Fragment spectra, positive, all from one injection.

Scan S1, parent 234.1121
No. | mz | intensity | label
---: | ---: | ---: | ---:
1 | 234.113 | 100 | precursor
2 | 174.092 | 46 | C11H12NO+
3 | 146.096 | 20 | C10H12N+
4 | 206.118 | 16 | C12H16NO2+
5 | 192.101 | 13 | C11H14NO2+
6 | 160.112 | 10 | C11H14N+
7 | 188.107 | 9 | C12H14NO+
8 | 219.089 | 8 | C12H13NO3+•
9 | 133.088 | 5 | 
10 | 172.111 | 3 | 
11 | 132.081 | 3 | C9H10N+
12 | 63.037 | 2 | 
13 | 192.087 | 2 | 
14 | 216.100 | 2 | 
15 | 130.086 | 2 | C6H12NO2+
16 | 91.054 | 2 | C7H7+
17 | 79.993 | 2 | 
18 | 79.055 | 2 | C6H7+
19 | 52.915 | 2 | 
What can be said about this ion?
Composition C13H16NO3+; not identified further. Retention 4.0 min.

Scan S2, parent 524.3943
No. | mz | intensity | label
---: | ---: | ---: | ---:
1 | 214.144 | 100 | C11H20NO3+
2 | 196.133 | 94 | C11H18NO2+
3 | 154.123 | 12 | C9H16NO+
4 | 524.395 | 11 | precursor
5 | 506.384 | 6 | C30H52NO5+
6 | 388.321 | 3 | 
Best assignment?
Composition C30H54NO6+; not identified further. Retention 4.4 min.

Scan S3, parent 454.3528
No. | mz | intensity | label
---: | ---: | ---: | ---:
1 | 336.289 | 100 | C21H38NO2+
2 | 166.123 | 35 | C10H16NO+
3 | 454.350 | 24 | precursor
4 | 154.122 | 21 | C9H16NO+
5 | 436.343 | 13 | C26H46NO4+
6 | 318.279 | 10 | C21H36NO+
7 | 138.128 | 6 | C9H16N+
8 | 160.097 | 6 | C7H14NO3+
9 | 142.086 | 4 | 
10 | 95.086 | 4 | 
11 | 81.071 | 3 | 
What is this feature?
Best formula C26H47NO5 as [M+H]+; not identified further. Retention 4.4 min.

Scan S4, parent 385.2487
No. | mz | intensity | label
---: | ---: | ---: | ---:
1 | 385.249 | 100 | precursor
2 | 245.165 | 33 | C15H21N2O+
3 | 367.238 | 24 | C23H31N2O2+
4 | 232.133 | 16 | C14H18NO2+
5 | 231.149 | 13 | C14H19N2O+
6 | 95.086 | 5 | C7H11+
7 | 355.239 | 4 | C22H31N2O2+
8 | 233.165 | 3 | C14H21N2O+
9 | 119.086 | 3 | C9H11+
10 | 166.123 | 2 | C10H16NO+
11 | 81.071 | 2 | C6H9+
12 | 126.091 | 2 | C7H12NO+
13 | 93.070 | 2 | C7H9+
14 | 121.101 | 2 | C9H13+
15 | 214.124 | 2 | C14H16NO+
16 | 105.070 | 2 | C8H9+
17 | 149.133 | 2 | C11H17+
18 | 147.117 | 2 | C11H15+
19 | 159.117 | 2 | C12H15+
20 | 109.102 | 2 | C8H13+
21 | 67.055 | 2 | C5H7+
22 | 324.221 | 2 | 
23 | 79.055 | 2 | C6H7+
24 | 339.241 | 1 | 
25 | 145.102 | 1 | C11H13+
26 | 204.139 | 1 | C13H18NO+
27 | 157.102 | 1 | C12H13+
28 | 253.194 | 1 | 
29 | 91.055 | 1 | 
30 | 72.081 | 1 | 
31 | 55.055 | 1 | 
32 | 139.907 | 1 | 
Annotation?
Ion formula probably C23H33N2O3+. Retention 4.3 min.

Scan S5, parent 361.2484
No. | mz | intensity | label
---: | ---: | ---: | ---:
1 | 208.133 | 100 | C12H18NO2+
2 | 361.248 | 60 | precursor
3 | 166.123 | 33 | C10H16NO+
4 | 343.238 | 4 | C21H31N2O2+
Best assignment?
Ion formula probably C21H33N2O3+. Retention 4.4 min.

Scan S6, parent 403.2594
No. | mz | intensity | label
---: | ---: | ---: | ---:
1 | 403.259 | 100 | precursor
2 | 385.249 | 92 | C23H33N2O3+
3 | 232.133 | 49 | C14H18NO2+
4 | 166.123 | 28 | C10H16NO+
5 | 154.123 | 8 | C9H16NO+
6 | 95.086 | 7 | C7H11+
7 | 72.081 | 7 | C4H10N+
8 | 249.161 | 7 | C14H21N2O2+
9 | 236.092 | 6 | C12H14NO4+
10 | 55.055 | 5 | C4H7+
11 | 109.101 | 5 | C8H13+
12 | 70.066 | 5 | C4H8N+
13 | 124.076 | 5 | C7H10NO+
14 | 358.853 | 5 | 
15 | 126.091 | 4 | C7H12NO+
16 | 270.830 | 4 | 
17 | 93.070 | 4 | C7H9+
18 | 250.142 | 4 | 
19 | 189.876 | 4 | 
20 | 149.169 | 4 | 
21 | 136.141 | 4 | 
Annotation?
Ion formula probably C23H35N2O4+. Retention 4.0 min.

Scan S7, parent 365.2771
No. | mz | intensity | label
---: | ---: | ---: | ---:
1 | 365.276 | 100 | precursor
2 | 307.272 | 64 | C17H36N2NaO+
3 | 126.053 | 54 | C4H9NNaO2+
4 | 262.214 | 46 | C15H29NNaO+
5 | 240.232 | 36 | C15H30NO+
6 | 305.208 | 3 | C17H30NaO3+
What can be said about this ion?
Lauramidopropyl betaine, CCCCCCCCCCCC(=O)NCCC[N+](C)(C)CC(=O)[O-] or a close isomer (C19H38N2O3, [M+Na]+). Likely class: Carboxylic acids and derivatives. Retention 4.2 min.
Possible structures for C19H38N2O3 [M+Na]+ (probability): Lauramidopropyl betaine, CCCCCCCCCCCC(=O)NCCC[N+](C)(C)CC(=O)[O-] (94%); not listed (6%)

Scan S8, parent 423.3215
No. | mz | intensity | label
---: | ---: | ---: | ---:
1 | 114.092 | 100 | C6H12NO+
2 | 405.311 | 96 | C24H41N2O3+
3 | 257.190 | 75 | 
4 | 131.118 | 70 | C6H15N2O+
5 | 157.097 | 48 | C7H13N2O2+
6 | 115.087 | 43 | C5H11N2O+
7 | 387.300 | 35 | C24H39N2O2+
8 | 229.195 | 26 | C17H25+
9 | 67.055 | 19 | C5H7+
10 | 81.070 | 19 | C6H9+
11 | 95.086 | 16 | C7H11+
12 | 72.081 | 16 | C4H10N+
13 | 131.086 | 14 | C10H11+
14 | 187.112 | 13 | C13H15O+
15 | 147.080 | 12 | C10H11O+
16 | 423.323 | 12 | precursor
17 | 328.263 | 12 | C22H34NO+
18 | 93.070 | 11 | C7H9+
19 | 91.055 | 11 | C7H7+
20 | 247.205 | 11 | C17H27O+
21 | 117.070 | 10 | C9H9+
22 | 173.097 | 10 | C12H13O+
23 | 145.101 | 10 | C11H13+
24 | 109.102 | 10 | C8H13+
25 | 119.086 | 10 | C9H11+
26 | 121.101 | 9 | C9H13+
27 | 107.049 | 9 | C7H7O+
28 | 159.117 | 9 | C12H15+
29 | 98.060 | 9 | C5H8NO+
30 | 69.071 | 6 | C5H9+
31 | 107.086 | 6 | C8H11+
32 | 72.045 | 6 | C3H6NO+
33 | 147.117 | 6 | C11H15+
34 | 141.102 | 6 | C7H13N2O+
35 | 237.160 | 5 | C13H21N2O2+
36 | 79.055 | 5 | C6H7+
What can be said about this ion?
Likely formula C24H42N2O4 ([M+H]+, ion C24H43N2O4+). Retention 4.2 min.

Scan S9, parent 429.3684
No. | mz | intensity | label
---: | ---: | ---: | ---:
1 | 84.081 | 100 | C5H10N+
2 | 129.102 | 92 | C6H13N2O+
3 | 411.357 | 88 | C24H47N2O3+
4 | 130.086 | 55 | C6H12NO2+
5 | 429.369 | 53 | precursor
6 | 147.113 | 34 | C6H15N2O2+
7 | 109.102 | 14 | C8H13+
8 | 411.301 | 12 | 
9 | 286.193 | 10 | 
10 | 81.071 | 10 | C6H9+
11 | 86.097 | 10 | C5H12N+
12 | 67.055 | 9 | C5H7+
13 | 154.123 | 9 | C9H16NO+
14 | 95.086 | 9 | C7H11+
15 | 83.086 | 9 | C6H11+
16 | 249.165 | 7 | 
17 | 69.071 | 7 | C5H9+
18 | 97.102 | 7 | C7H13+
19 | 285.184 | 7 | 
20 | 120.081 | 7 | C8H10N+
21 | 85.922 | 6 | 
22 | 124.077 | 6 | C7H10NO+
23 | 72.081 | 6 | C4H10N+
24 | 121.102 | 6 | C9H13+
25 | 71.002 | 5 | 
26 | 52.894 | 5 | 
27 | 64.085 | 5 | 
28 | 55.970 | 5 | 
Which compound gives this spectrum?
Likely formula C24H48N2O4 ([M+H]+, ion C24H49N2O4+). Retention 4.4 min.
Possible structures for C24H48N2O4 [M+H]+ (probability): 6-amino-2-(12-hydroxyoctadecanoylamino)hexanoic acid, CCCCCCC(O)CCCCCCCCCCC(=O)NC(CCCCN)C(=O)O (24%); CCCCCCCCCCCCCCCC(O)CC(=O)NC(CCCCN)C(=O)O (in silico) (5%); not listed (71%)

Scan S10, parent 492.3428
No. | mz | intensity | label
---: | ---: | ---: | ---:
1 | 492.343 | 100 | precursor
2 | 110.072 | 58 | C5H8N3+
3 | 156.077 | 28 | C6H10N3O2+
4 | 446.337 | 18 | C26H44N3O3+
5 | 432.322 | 14 | C25H42N3O3+
6 | 386.315 | 9 | 
7 | 95.061 | 7 | C5H7N2+
8 | 112.087 | 5 | C5H10N3+
9 | 85.029 | 4 | C4H5O2+
10 | 67.055 | 3 | C5H7+
11 | 339.139 | 3 | 
12 | 95.086 | 3 | C7H11+
13 | 333.181 | 3 | C18H25N2O4+
14 | 83.061 | 3 | C4H7N2+
15 | 474.334 | 2 | 
16 | 368.308 | 2 | 
17 | 428.335 | 2 | 
18 | 388.329 | 2 | 
Best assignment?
Composition C27H46N3O5+; not identified further. Likely class: Carboxylic acids and derivatives. Retention 4.1 min.

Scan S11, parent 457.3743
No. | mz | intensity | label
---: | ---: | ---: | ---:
1 | 457.375 | 100 | precursor
2 | 158.092 | 29 | C6H12N3O2+
3 | 70.066 | 16 | C4H8N+
4 | 175.119 | 15 | C6H15N4O2+
5 | 116.071 | 10 | C5H10NO2+
6 | 112.087 | 9 | C5H10N3+
7 | 422.337 | 9 | C24H44N3O3+
8 | 115.087 | 9 | C5H11N2O+
9 | 380.315 | 7 | 
10 | 95.086 | 4 | 
11 | 114.103 | 3 | C5H12N3+
12 | 60.056 | 3 | 
13 | 139.051 | 3 | 
14 | 379.331 | 3 | 
15 | 439.365 | 3 | C24H47N4O3+
16 | 67.055 | 2 | 
17 | 113.071 | 2 | C5H9N2O+
18 | 135.117 | 2 | C10H15+
19 | 81.071 | 2 | 
20 | 55.055 | 2 | 
21 | 121.101 | 2 | C9H13+
22 | 159.077 | 2 | 
23 | 337.254 | 2 | 
24 | 130.098 | 2 | C5H12N3O+
25 | 86.097 | 2 | 
26 | 147.117 | 1 | 
27 | 119.835 | 1 | 
28 | 83.086 | 1 | C6H11+
29 | 149.133 | 1 | C11H17+
What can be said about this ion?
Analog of 3-hydroxyhexadecanoyl arginine (CCCCCCCCCCCCCC(O)CC(=O)NC(CCCNC(=N)N)C(=O)O); mass difference +28.0313, +C2H4. That gives C24H48N4O4 ([M+H]+). Most simply C2H4 more (chain two carbons longer, or two methyls), position undetermined. The formula is firmer than the structure. Retention 4.5 min.

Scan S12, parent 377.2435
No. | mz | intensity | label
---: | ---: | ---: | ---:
1 | 331.238 | 100 | C20H31N2O2+
2 | 349.248 | 21 | C20H33N2O3+
3 | 377.242 | 21 | precursor
4 | 178.123 | 20 | C11H16NO+
5 | 180.138 | 11 | C11H18NO+
6 | 135.117 | 6 | C10H15+
7 | 154.123 | 5 | C9H16NO+
8 | 196.133 | 4 | 
Annotation?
Likely formula C21H32N2O4 ([M+H]+, ion C21H33N2O4+). Retention 4.0 min.

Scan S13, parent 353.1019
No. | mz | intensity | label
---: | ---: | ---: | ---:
1 | 185.060 | 100 | C12H9O2+
2 | 151.039 | 54 | C8H7O3+
3 | 305.081 | 28 | C19H13O4+
4 | 137.023 | 26 | 
5 | 335.091 | 24 | C20H15O5+
6 | 293.080 | 18 | C18H13O4+
7 | 135.044 | 17 | C8H7O2+
8 | 277.086 | 13 | C18H13O3+
9 | 186.068 | 13 | 
10 | 353.102 | 12 | precursor
11 | 187.075 | 11 | C12H11O2+
12 | 247.075 | 9 | C17H11O2+
13 | 323.091 | 8 | C19H15O5+
14 | 173.060 | 7 | C11H9O2+
15 | 235.075 | 7 | C16H11O2+
16 | 282.052 | 7 | 
17 | 278.057 | 6 | 
18 | 157.065 | 6 | C11H9O+
19 | 219.080 | 5 | 
20 | 265.086 | 5 | C17H13O3+
21 | 275.070 | 5 | C18H11O3+
22 | 263.070 | 5 | C17H11O3+
23 | 215.070 | 4 | C13H11O3+
24 | 189.054 | 4 | C11H9O3+
25 | 129.070 | 4 | C10H9+
26 | 225.055 | 3 | C14H9O3+
27 | 320.068 | 3 | 
What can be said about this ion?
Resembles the [M+H-H2O]+ spectrum of Sesamin (c1cc2c(cc1C1OCC3C(c4ccc5c(c4)OCO5)OCC13)OCO2, m/z 337.1071); the precursor differs by +O. Ion formula C20H17O6+. Treat the relationship as a lead only. Retention 4.3 min.

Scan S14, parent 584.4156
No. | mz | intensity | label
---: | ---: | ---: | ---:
1 | 196.133 | 100 | C11H18NO2+
2 | 256.154 | 62 | C13H22NO4+
3 | 154.122 | 13 | C9H16NO+
4 | 584.418 | 8 | precursor
5 | 426.287 | 7 | C23H40NO6+
6 | 172.133 | 4 | C9H18NO2+
7 | 238.145 | 4 | 
8 | 566.402 | 4 | 
9 | 84.082 | 3 | 
10 | 466.316 | 3 | 
What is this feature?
Formula C32H57NO8 ([M+H]+), rings plus double bonds: 5. No structure assigned. Retention 4.0 min.

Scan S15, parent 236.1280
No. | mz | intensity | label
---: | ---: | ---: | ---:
1 | 236.128 | 100 | precursor
2 | 134.096 | 60 | C9H12N+
3 | 176.107 | 39 | C11H14NO+
4 | 194.117 | 26 | C11H16NO2+
5 | 218.118 | 19 | C13H16NO2+
6 | 81.034 | 15 | C5H5O+
7 | 175.097 | 7 | 
8 | 93.071 | 7 | C7H9+
9 | 82.038 | 5 | 
10 | 74.026 | 5 | 
11 | 80.901 | 5 | 
12 | 85.028 | 5 | C4H5O2+
What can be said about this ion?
Composition C13H18NO3+; not identified further. Retention 4.3 min.

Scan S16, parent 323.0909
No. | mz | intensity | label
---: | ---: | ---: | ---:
1 | 293.080 | 100 | C18H13O4+
2 | 137.023 | 78 | C7H5O3+
3 | 323.091 | 52 | precursor
4 | 186.067 | 41 | C12H10O2+•
5 | 278.057 | 35 | C17H10O4+•
6 | 235.076 | 27 | C16H11O2+
7 | 265.085 | 27 | 
8 | 151.038 | 26 | C8H7O3+
9 | 263.070 | 26 | C17H11O3+
10 | 305.081 | 16 | C19H13O4+
11 | 95.086 | 15 | 
12 | 135.044 | 15 | C8H7O2+
13 | 178.032 | 13 | 
14 | 275.070 | 10 | C18H11O3+
15 | 154.122 | 9 | 
16 | 201.055 | 9 | C12H9O3+
17 | 109.101 | 8 | 
18 | 247.075 | 8 | 
19 | 133.101 | 8 | 
20 | 309.770 | 8 | 
21 | 91.055 | 8 | C7H7+
22 | 131.086 | 7 | 
23 | 81.070 | 6 | 
24 | 83.086 | 6 | 
25 | 119.086 | 5 | 
26 | 166.087 | 5 | 
27 | 97.102 | 5 | 
28 | 53.981 | 5 | 
What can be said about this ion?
Composition C19H15O5+; not identified further. Retention 4.4 min.

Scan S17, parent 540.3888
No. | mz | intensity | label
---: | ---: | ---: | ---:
1 | 214.144 | 100 | C11H20NO3+
2 | 196.133 | 79 | C11H18NO2+
3 | 404.316 | 28 | C25H42NO3+
4 | 540.389 | 23 | precursor
5 | 154.122 | 17 | C9H16NO+
6 | 166.123 | 11 | C10H16NO+
7 | 522.376 | 9 | 
8 | 215.180 | 6 | C16H23+
9 | 95.086 | 5 | C7H11+
10 | 109.102 | 5 | C8H13+
11 | 86.097 | 5 | C5H12N+
12 | 81.071 | 4 | C6H9+
13 | 119.086 | 4 | C9H11+
14 | 137.096 | 4 | C9H13O+
15 | 407.214 | 4 | 
16 | 386.304 | 4 | 
17 | 452.089 | 4 | 
18 | 317.130 | 4 | 
19 | 79.933 | 3 | 
20 | 79.055 | 3 | 
What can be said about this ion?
C30H54NO7+ fits the precursor and fragments; [M+H]+ of C30H53NO7. Structure not assigned. Retention 4.2 min.

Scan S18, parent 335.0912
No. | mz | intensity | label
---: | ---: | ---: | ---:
1 | 335.091 | 100 | precursor
2 | 305.081 | 96 | C19H13O4+
3 | 277.086 | 50 | C18H13O3+
4 | 247.075 | 36 | C17H11O2+
5 | 317.246 | 22 | 
6 | 81.071 | 19 | 
7 | 81.034 | 18 | C5H5O+
8 | 219.080 | 17 | C16H11O+
9 | 275.070 | 16 | C18H11O3+
10 | 95.086 | 15 | 
11 | 185.060 | 14 | C12H9O2+
12 | 121.101 | 13 | 
13 | 93.070 | 13 | 
14 | 282.052 | 13 | C16H10O5+•
15 | 105.070 | 12 | C8H9+
16 | 259.076 | 12 | C18H11O2+
17 | 69.070 | 11 | 
18 | 67.055 | 11 | C5H7+
19 | 133.101 | 11 | 
20 | 107.086 | 10 | 
21 | 119.086 | 10 | 
22 | 249.092 | 10 | C17H13O2+
23 | 135.044 | 10 | C8H7O2+
24 | 320.067 | 10 | 
25 | 263.069 | 9 | 
26 | 91.055 | 9 | C7H7+
27 | 83.086 | 9 | 
28 | 135.117 | 8 | 
29 | 131.086 | 8 | 
30 | 71.086 | 8 | 
31 | 145.101 | 8 | 
32 | 95.050 | 8 | C6H7O+
33 | 159.117 | 7 | 
34 | 109.102 | 7 | 
35 | 299.238 | 7 | 
36 | 84.081 | 7 | 
Identity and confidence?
Composition C20H15O5+; not identified further. Another ion of the same compound would help confirm this. Retention 4.4 min.

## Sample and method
Organism or sample type: Homo sapiens
Mass spectrometer: Q Exactive
Material: feces
Time: visit T3
Extract: methanol-water (1:1)
Method: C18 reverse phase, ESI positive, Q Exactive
Treatment: anti-inflammatory diet
Clinical group: rheumatoid arthritis
Title: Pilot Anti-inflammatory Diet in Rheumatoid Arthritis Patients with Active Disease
Tags: rheumatoid arthritis, diet
